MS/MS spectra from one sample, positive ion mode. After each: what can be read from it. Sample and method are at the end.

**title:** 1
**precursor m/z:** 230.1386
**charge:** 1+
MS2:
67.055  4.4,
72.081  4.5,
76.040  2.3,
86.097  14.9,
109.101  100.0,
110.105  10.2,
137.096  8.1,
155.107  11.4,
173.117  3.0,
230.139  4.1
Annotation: Ion C11H20NO4+, likely [M+H]+ of C11H19NO4; structure open. Estimated probability 0.94. RT 127 s.

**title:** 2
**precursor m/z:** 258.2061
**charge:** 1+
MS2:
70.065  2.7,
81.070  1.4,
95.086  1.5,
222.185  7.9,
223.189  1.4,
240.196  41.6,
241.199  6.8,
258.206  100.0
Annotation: Fragment formulas: 240.196 C14H26NO2+, 222.185 C14H24NO+. Ion C14H28NO3+, likely [M+H]+ of C14H27NO3; structure open. Estimated probability 0.95. RT 130 s.
Ranked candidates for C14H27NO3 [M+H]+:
- CC1NC(CCCCCCCC(=O)O)CCC1O: 0.21
- not listed: 0.79

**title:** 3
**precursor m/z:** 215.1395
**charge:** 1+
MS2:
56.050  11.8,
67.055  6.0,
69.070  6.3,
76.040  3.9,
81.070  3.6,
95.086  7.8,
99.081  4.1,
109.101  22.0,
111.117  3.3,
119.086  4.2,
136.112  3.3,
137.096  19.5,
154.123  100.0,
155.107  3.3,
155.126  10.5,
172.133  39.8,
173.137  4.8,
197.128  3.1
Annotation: Main product ions: 172.133 C9H18NO2+, 154.123 C9H16NO+. Composition C10H19N2O3+; not identified further. Estimated probability 1.00. RT 129 s.

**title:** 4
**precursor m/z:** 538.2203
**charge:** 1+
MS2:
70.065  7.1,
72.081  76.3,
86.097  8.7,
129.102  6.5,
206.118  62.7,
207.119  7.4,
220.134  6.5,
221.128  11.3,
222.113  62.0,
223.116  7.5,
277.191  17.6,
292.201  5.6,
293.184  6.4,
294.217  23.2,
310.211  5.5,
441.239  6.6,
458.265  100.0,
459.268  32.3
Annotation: Fragments: 458.265 C25H36N3O5+, 294.217 C16H28N3O2+, 277.191 C16H25N2O2+, 222.113 C12H16NO3+, 206.118 C12H16NO2+, 72.081 C4H10N+. Ion C25H36N3O8S+, likely [M+H]+ of C25H35N3O8S; structure open. Estimated probability 0.93. RT 125 s.

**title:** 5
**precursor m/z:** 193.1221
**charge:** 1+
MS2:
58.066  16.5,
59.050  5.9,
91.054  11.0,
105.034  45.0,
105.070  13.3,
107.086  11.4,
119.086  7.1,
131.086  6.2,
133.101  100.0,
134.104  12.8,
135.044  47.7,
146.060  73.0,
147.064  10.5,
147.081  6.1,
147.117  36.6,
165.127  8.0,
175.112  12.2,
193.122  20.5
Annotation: Composition C12H17O2+; not identified further. Estimated probability 0.99. RT 130 s.

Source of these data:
Source: Mus musculus
Acquired on: Q Exactive
Strain: C57BL/6N
Method: C18 UHPLC, Q Exactive, positive mode
Material: feces
Project: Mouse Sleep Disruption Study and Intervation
Keywords: Sleep Disruption
